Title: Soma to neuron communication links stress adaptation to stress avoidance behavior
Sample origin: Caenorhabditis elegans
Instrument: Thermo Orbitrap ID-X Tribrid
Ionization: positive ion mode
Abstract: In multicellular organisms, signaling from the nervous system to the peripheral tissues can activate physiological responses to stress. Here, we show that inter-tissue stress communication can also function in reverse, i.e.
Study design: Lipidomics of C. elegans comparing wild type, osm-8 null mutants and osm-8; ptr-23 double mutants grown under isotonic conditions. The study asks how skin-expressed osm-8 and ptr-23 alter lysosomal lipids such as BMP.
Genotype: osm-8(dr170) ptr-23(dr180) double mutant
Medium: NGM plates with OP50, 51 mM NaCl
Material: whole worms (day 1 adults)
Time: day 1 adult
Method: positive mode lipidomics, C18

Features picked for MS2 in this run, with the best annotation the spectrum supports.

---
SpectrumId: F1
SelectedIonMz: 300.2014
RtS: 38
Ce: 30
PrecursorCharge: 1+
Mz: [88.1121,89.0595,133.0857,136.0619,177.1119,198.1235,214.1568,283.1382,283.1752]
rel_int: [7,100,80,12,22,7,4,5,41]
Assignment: Best structure, with high confidence: Hexaethylene glycol, OCCOCCOCCOCCOCCOCCO (C12H26O7, [M+NH4]+). Likely class: Organooxygen compounds.
Chance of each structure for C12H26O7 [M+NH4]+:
Hexaethylene glycol, OCCOCCOCCOCCOCCOCCO 93%
something else 7%
Assigned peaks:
283.1752: C12H27O7+ (NH3 lost)
133.0857: C6H13O3+
89.0595: C4H9O2+

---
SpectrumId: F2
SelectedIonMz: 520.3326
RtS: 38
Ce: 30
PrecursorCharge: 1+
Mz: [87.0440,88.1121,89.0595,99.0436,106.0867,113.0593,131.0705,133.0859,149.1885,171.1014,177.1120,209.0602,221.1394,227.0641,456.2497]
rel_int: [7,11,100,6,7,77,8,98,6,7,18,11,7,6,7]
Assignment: Composition C22H50NO12+; not identified further. Likely class: Organooxygen compounds.
Assigned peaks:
209.0602: C14H9O2+
177.1120: C8H17O4+
171.1014: C9H15O3+
133.0859: C6H13O3+
131.0705: C6H11O3+
113.0593: C6H9O2+
99.0436: C5H7O2+
89.0595: C4H9O2+
87.0440: C4H7O2+

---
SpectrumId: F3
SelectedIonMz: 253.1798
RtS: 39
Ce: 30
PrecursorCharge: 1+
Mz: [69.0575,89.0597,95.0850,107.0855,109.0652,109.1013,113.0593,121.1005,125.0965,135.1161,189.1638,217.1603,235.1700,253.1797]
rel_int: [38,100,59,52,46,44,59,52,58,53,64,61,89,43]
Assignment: Ion C15H25O3+, likely [M+H]+ of C15H24O3; structure open.
Chance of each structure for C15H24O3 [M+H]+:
CC(=CCCC1(C)C2CCC(C2)C1(C)O)C(=O)O 19%
juvenile hormone III acid, CC(=CC(=O)O)CCC=C(C)CCC1OC1(C)C 5%
something else 76%
Assigned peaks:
253.1797: precursor
189.1638: C14H21+ (CH2O2 + H2O lost)
135.1161: C10H15+
125.0965: C8H13O+
121.1005: C9H13+
113.0593: C6H9O2+
109.1013: C8H13+
109.0652: C7H9O+
107.0855: C8H11+
95.0850: C7H11+

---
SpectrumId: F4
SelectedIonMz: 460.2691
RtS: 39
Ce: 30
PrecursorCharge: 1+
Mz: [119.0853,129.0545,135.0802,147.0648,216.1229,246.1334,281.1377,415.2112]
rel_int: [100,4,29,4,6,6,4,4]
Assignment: The ion is best explained as C26H38NO6+.
Assigned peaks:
415.2112: C24H31O6+ (C2H7N lost)
281.1377: C15H21O5+
246.1334: C11H20NO5+
216.1229: C10H18NO4+
135.0802: C9H11O+
129.0545: C6H9O3+
119.0853: C9H11+

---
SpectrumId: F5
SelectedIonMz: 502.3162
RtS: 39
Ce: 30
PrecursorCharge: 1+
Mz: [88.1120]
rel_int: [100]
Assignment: Level 4: C29H44NO6+.

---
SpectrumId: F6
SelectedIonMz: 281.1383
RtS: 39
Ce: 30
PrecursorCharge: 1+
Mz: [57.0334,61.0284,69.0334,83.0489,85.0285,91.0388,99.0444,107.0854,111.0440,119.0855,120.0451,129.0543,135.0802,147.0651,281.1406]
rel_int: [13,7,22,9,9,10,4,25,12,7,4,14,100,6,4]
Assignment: Composition C15H21O5+; not identified further.
Chance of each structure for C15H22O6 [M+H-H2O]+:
Cc1ccc(C2OC(CO)C(O)C(C(O)CO)O2)cc1C 27%
Cc1ccc(C2OCC(O)C(C(O)C(O)CO)O2)cc1C 9%
Cc1ccc(C2OCC(O)C(C(O)C(O)CO)O2)c(C)c1 7%
something else 57%
Assigned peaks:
281.1406: precursor
147.0651: C6H11O4+
135.0802: C9H11O+
129.0543: C6H9O3+
119.0855: C9H11+
111.0440: C6H7O2+
107.0854: C8H11+
99.0444: C5H7O2+
91.0388: C3H7O3+
85.0285: C4H5O2+
83.0489: C5H7O+
69.0334: C4H5O+
61.0284: C2H5O2+
57.0334: C3H5O+

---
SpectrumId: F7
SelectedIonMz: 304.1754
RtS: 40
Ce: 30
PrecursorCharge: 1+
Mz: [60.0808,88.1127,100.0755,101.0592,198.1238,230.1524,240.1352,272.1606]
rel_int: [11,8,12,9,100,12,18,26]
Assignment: Composition C14H26NO6+; not identified further. This ion alone may not settle the call.
Assigned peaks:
240.1352: C13H20O4+•
101.0592: C5H9O2+
100.0755: C5H10NO+
88.1127: C5H14N+
60.0808: C3H10N+

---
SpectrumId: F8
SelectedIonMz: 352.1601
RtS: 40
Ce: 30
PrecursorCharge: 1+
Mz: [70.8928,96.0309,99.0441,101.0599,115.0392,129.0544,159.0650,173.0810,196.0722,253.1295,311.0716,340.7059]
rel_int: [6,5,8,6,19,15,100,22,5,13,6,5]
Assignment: Ion C14H26NO9+, likely [M+NH4]+ of C14H22O9; structure open. Likely class: Carboxylic acids and derivatives.
Chance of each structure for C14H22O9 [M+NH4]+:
COC(=O)CCC(=O)OCCOCCOC(=O)CCC(=O)OC (in silico) 20%
CC(=O)OC(C)C(=O)OCCOCCOC(=O)C(C)OC(C)=O 7%
something else 73%
Assigned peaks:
253.1295: C13H19NO4+•
173.0810: C8H13O4+
159.0650: C7H11O4+
129.0544: C6H9O3+
115.0392: C5H7O3+
101.0599: C5H9O2+
99.0441: C5H7O2+

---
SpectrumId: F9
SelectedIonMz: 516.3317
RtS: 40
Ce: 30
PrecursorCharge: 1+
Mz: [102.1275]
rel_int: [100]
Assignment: No annotation.

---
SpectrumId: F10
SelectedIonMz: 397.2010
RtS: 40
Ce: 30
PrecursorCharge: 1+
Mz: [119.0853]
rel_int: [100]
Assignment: Composition C24H29O5+; not identified further.
Chance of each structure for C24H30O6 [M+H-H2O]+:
Dimethyldibenzylidene sorbitol, Cc1ccc(C2OC3COC(c4ccc(C)c(C)c4)OC3C(C(O)CO)O2)cc1C 21%
Cc1ccc(C)c(C2OC3COC(c4cc(C)ccc4C)OC3C(C(O)CO)O2)c1 7%
something else 72%
Assigned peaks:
119.0853: C9H11+

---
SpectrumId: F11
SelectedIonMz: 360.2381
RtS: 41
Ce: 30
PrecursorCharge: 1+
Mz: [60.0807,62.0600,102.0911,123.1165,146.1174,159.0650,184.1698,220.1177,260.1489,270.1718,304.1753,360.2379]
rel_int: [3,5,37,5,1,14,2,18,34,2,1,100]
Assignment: Ion C18H34NO6+, likely [M+H]+ of C18H33NO6; structure open. Likely class: Fatty Acyls.
Chance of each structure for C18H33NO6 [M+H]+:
COC(=O)CCC(=O)OCCOCCN1C(C)(C)CC(O)CC1(C)C (in silico) 13%
COC(=O)CCC(=O)OC1CC(C)(C)N(OCC(C)(C)O)C(C)(C)C1 7%
something else 80%
Assigned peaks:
360.2379: precursor
260.1489: C12H22NO5+
220.1177: C9H18NO5+
184.1698: C11H22NO+
159.0650: C7H11O4+
146.1174: C7H16NO2+
123.1165: C9H15+
102.0911: C5H12NO+
62.0600: C2H8NO+
60.0807: C3H10N+

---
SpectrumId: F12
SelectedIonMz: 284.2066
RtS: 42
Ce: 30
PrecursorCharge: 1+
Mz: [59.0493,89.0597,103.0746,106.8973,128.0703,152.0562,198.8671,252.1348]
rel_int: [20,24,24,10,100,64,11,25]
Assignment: Composition C12H30NO6+; not identified further. Likely class: Organooxygen compounds.
Assigned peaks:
103.0746: C5H11O2+
89.0597: C4H9O2+
59.0493: C3H7O+

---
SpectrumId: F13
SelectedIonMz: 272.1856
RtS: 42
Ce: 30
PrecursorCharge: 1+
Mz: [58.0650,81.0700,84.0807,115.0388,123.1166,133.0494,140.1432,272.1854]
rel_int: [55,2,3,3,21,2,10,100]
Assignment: Composition C14H26NO4+; not identified further. Likely class: Fatty Acyls.
Assigned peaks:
272.1854: precursor
140.1432: C9H18N+
123.1166: C9H15+
115.0388: C5H7O3+
84.0807: C5H10N+
58.0650: C3H8N+

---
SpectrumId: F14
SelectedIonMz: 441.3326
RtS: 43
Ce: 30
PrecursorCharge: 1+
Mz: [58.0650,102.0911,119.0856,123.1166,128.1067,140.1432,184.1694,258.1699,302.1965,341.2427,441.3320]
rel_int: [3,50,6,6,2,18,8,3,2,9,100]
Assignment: Ion C24H45N2O5+, likely [M+H]+ of C24H44N2O5; structure open. Likely class: Piperidines.
Chance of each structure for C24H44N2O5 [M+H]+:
CC1(C)CC(OC(=O)CCC(=O)OC2CC(C)(C)N(CCO)C(C)(C)C2)CC(C)(C)N1 (in silico) 12%
something else 88%
Assigned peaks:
441.3320: precursor
341.2427: C18H33N2O4+
302.1965: C15H28NO5+
258.1699: C13H24NO4+
184.1694: C11H22NO+
140.1432: C9H18N+
128.1067: C7H14NO+
123.1166: C9H15+
119.0856: C9H11+
102.0911: C5H12NO+
58.0650: C3H8N+

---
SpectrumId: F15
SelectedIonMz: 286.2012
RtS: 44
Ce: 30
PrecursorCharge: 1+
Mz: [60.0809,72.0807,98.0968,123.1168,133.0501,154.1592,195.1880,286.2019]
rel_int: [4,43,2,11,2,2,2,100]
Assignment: Composition C15H28NO4+; not identified further. Likely class: Fatty Acyls.
Assigned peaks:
286.2019: precursor
154.1592: C10H20N+
133.0501: C5H9O4+
123.1168: C9H15+
98.0968: C6H12N+
72.0807: C4H10N+
60.0809: C3H10N+

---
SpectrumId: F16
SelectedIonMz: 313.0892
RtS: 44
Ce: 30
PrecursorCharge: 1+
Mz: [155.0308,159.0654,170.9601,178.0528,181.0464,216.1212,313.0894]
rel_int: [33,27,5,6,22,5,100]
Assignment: Ion C12H18NaO8+, likely [M+Na]+ of C12H18O8; structure open.
Chance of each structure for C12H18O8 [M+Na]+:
COC(=O)CCC(=O)OCCOC(=O)CCC(=O)OC 7%
2-(2-acetyloxypropanoyloxy)ethyl 2-acetyloxypropanoate, CC(=O)OC(C)C(=O)OCCOC(=O)C(C)OC(C)=O 6%
5-[2-(4-carboxybutanoyloxy)ethoxy]-5-oxopentanoic acid, O=C(O)CCCC(=O)OCCOC(=O)CCCC(=O)O 4%
something else 83%
Assigned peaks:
313.0894: precursor
181.0464: C7H10NaO4+
159.0654: C7H11O4+
155.0308: C5H8NaO4+

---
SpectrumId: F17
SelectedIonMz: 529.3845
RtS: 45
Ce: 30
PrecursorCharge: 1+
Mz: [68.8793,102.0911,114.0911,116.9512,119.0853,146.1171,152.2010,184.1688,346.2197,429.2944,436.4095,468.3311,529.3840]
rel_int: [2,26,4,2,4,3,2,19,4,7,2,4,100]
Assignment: Composition C28H53N2O7+; not identified further.
Assigned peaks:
529.3840: precursor
468.3311: C26H46NO6+ (C2H7NO lost)
429.2944: C22H41N2O6+
184.1688: C11H22NO+
146.1171: C7H16NO2+
119.0853: C9H11+
114.0911: C6H12NO+
102.0911: C5H12NO+

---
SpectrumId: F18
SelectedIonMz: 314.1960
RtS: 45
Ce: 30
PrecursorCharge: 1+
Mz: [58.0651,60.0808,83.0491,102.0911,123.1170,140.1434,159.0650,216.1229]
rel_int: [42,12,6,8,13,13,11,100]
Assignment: Best ion formula, uncertain: C16H28NO5+.
Assigned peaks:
216.1229: C10H18NO4+ (C6H10O lost)
159.0650: C7H11O4+
140.1434: C9H18N+
123.1170: C9H15+
102.0911: C5H12NO+
83.0491: C5H7O+
60.0808: C3H10N+
58.0651: C3H8N+

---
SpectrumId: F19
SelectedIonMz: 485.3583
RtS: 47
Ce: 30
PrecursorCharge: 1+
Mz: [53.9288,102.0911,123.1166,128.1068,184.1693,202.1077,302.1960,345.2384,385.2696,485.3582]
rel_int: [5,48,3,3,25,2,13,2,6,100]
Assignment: Composition C26H49N2O6+; not identified further. Likely class: Piperidines.
Assigned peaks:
485.3582: precursor
385.2696: C20H37N2O5+
302.1960: C15H28NO5+
184.1693: C11H22NO+
128.1068: C7H14NO+
123.1166: C9H15+
102.0911: C5H12NO+

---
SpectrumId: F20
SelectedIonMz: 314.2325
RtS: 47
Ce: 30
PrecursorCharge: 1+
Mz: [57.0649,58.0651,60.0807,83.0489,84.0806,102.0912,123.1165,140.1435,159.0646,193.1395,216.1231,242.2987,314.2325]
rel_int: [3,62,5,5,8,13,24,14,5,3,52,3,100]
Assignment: Composition C17H32NO4+; not identified further.
Assigned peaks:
314.2325: precursor
216.1231: C10H18NO4+ (C7H14 lost)
159.0646: C7H11O4+
140.1435: C9H18N+
123.1165: C9H15+
102.0912: C5H12NO+
84.0806: C5H10N+
83.0489: C5H7O+
60.0807: C3H10N+
58.0651: C3H8N+
